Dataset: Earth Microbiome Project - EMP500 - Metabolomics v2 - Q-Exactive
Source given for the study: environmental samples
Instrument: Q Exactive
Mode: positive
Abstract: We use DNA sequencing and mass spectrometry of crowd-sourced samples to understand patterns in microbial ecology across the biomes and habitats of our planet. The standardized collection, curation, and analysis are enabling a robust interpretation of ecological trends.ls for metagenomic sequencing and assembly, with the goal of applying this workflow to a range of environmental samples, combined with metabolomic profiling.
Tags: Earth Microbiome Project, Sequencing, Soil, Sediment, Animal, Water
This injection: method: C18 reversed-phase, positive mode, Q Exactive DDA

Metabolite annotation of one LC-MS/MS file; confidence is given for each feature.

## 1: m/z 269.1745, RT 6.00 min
strong (>30%): 67.055 [C5H7+] 79.054 [C6H7+] 81.070 [C6H9+] 93.070 [C7H9+] 95.085 [C7H11+] 107.085 [C8H11+] 121.101 149.132 [C11H17+] 159.117 [C12H15+] 269.172 [C15H25O4+ precursor]
medium (5-30%): 57.034 [C3H5O+] 69.070 [C5H9+] 83.086 [C6H11+] 91.054 [C7H7+] 97.065 [C6H9O+] 109.101 [C8H13+] 111.080 [C7H11O+] 117.070 [C9H9+] 131.085 [C10H11+] 133.101 [C10H13+] 135.117 195.137 [C12H19O2+ (C3H6O2 lost)]
-> Composition C15H25O4+; not identified further. Estimated probability 1.00.

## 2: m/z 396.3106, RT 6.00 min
strong (>30%): 85.028 [C4H5O2+] 396.310 [C23H42NO4+ precursor]
medium (5-30%): 60.081 [C3H10N+] 69.070 [C5H9+]
weak (<5%): 55.055 67.055 81.070 83.086 [C6H11+] 95.085 [C7H11+] 97.101 109.101 121.101 123.117 133.101 144.102 147.117 161.132 217.195 235.206 337.203 355.216 373.226
-> Composition C23H42NO4+; not identified further. Estimated probability 1.00.

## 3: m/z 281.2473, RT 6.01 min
strong (>30%): 57.070 [C4H9+] 67.055 [C5H7+] 69.070 [C5H9+] 71.086 [C5H11+] 81.070 [C6H9+] 83.086 [C6H11+] 95.085 [C7H11+] 97.101 [C7H13+] 109.101 [C8H13+] 123.117 [C9H15+]
medium (5-30%): 55.055 [C4H7+] 85.101 [C6H13+] 93.070 [C7H9+] 107.085 [C8H11+] 111.117 [C8H15+] 119.085 [C9H11+] 121.101 133.101 [C10H13+] 147.117 [C11H15+] 155.143 [C10H19O+] 245.226 [C18H29+ (2 H2O lost)] 263.237 [C18H31O+ (H2O lost)]
-> Composition C18H33O2+; not identified further. Class: Fatty Acyls. Estimated probability 1.00.

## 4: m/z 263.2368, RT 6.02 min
strong (>30%): 67.055 [C5H7+] 81.070 [C6H9+] 95.085 [C7H11+] 109.101 [C8H13+] 245.226 [C18H29+ (H2O lost)] 263.237 [C18H31O+ precursor]
medium (5-30%): 57.070 [C4H9+] 69.070 [C5H9+] 93.070 [C7H9+] 105.070 [C8H9+] 107.085 [C8H11+] 119.085 [C9H11+] 121.101 123.117 [C9H15+] 133.101 [C10H13+] 135.117 147.117 [C11H15+] 149.132 [C11H17+] 161.132 [C12H17+] 163.148 [C12H19+] 175.148 [C13H19+ (C5H12O lost)] 189.164 [C14H21+ (C4H10O lost)]
-> Composition C18H31O+; not identified further. Estimated probability 1.00.

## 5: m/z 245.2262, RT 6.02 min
strong (>30%): 133.101 [C10H13+] 245.226 [C18H29+ precursor]
medium (5-30%): 57.070 [C4H9+] 67.055 [C5H7+] 69.070 [C5H9+] 79.054 [C6H7+] 81.070 [C6H9+] 91.054 [C7H7+] 93.070 [C7H9+] 95.085 [C7H11+] 105.070 [C8H9+] 107.085 [C8H11+] 109.101 [C8H13+] 119.085 [C9H11+] 121.101 135.117 147.117 [C11H15+ (C7H14 lost)] 149.132 [C11H17+ (C7H12 lost)] 161.132 [C12H17+ (C6H12 lost)] 163.148 [C12H19+ (C6H10 lost)] 175.148 [C13H19+ (C5H10 lost)] 189.163 [C14H21+ (C4H8 lost)]
-> Composition C18H29+; not identified further. Estimated probability 1.00.

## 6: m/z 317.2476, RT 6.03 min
strong (>30%): 317.247 [C21H33O2+ precursor]
medium (5-30%): 57.034 [C3H5O+] 81.070 [C6H9+] 98.984 109.028 [C6H5O2+] 121.101 133.101 [C10H13+] 135.116 147.117 [C11H15+] 159.117 [C12H15+] 187.148 [C14H19+] 207.006 241.195 [C18H25+ (C3H8O2 lost)] 281.226 [C21H29+ (2 H2O lost)] 299.237 [C21H31O+ (H2O lost)]
weak (<5%): 93.070 [C7H9+] 95.086 [C7H11+] 105.070 [C8H9+] 107.085 [C8H11+] 145.101 [C11H13+] 161.132 [C12H17+] 199.148 [C15H19+]
-> Composition C21H33O2+; not identified further. Estimated probability 0.99.
Candidates for C21H32O2 [M+H]+, with the chance of each: CC(=O)C1=CCC2C3CCC4CC(O)CCC4(C)C3CCC12C: 0.12; C#CC1CC(O)CC2CCC3C4CCC(O)C4(C)CCC3C12C: 0.03; Aglawone, CC=C1C(=O)CC2C3CCC4CC(O)CCC4(C)C3CCC12C: 0.03; none of these: 0.82

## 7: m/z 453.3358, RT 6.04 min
strong (>30%): 95.086 [C7H11+] 155.010 299.258 [C18H35O3+]
medium (5-30%): 57.070 [C4H9+] 67.055 [C5H7+] 69.070 [C5H9+] 71.086 [C5H11+] 81.070 [C6H9+] 83.086 [C6H11+] 85.101 [C6H13+] 93.070 [C7H9+] 98.984 107.085 [C8H11+] 109.101 [C8H13+] 119.086 [C9H11+] 121.101 123.117 [C9H15+] 133.101 [C10H13+] 145.101 [C11H13+] 159.116 [C12H15+] 161.133 [C12H17+] 435.330
-> Composition C30H45O3+; not identified further. Estimated probability 0.93.
Candidates for C30H46O4 [M+H-H2O]+, with the chance of each: enoxolone, CC1(C(=O)O)CCC2(C)CCC3(C)C(=CC(=O)C4C5(C)CCC(O)C(C)(C)C5CCC43C)C2C1: 0.11; none of these: 0.89

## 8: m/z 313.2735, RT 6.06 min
strong (>30%): 57.070 [C4H9+] 71.086 [C5H11+] 81.070 [C6H9+] 83.085 [C6H11+] 85.101 [C6H13+] 95.085 [C7H11+] 313.274 [C19H37O3+ precursor]
medium (5-30%): 55.055 [C4H7+] 57.034 [C3H5O+] 67.055 [C5H7+] 69.070 [C5H9+] 97.101 [C7H13+] 105.070 [C8H9+] 109.101 [C8H13+] 111.117 [C8H15+] 119.086 [C9H11+] 121.101 123.117 [C9H15+] 133.101 [C10H13+] 149.132 [C11H17+] 238.225 295.217
-> Composition C19H37O3+; not identified further. Class: Glycerolipids. Possibly formed in the source. Estimated probability 1.00.
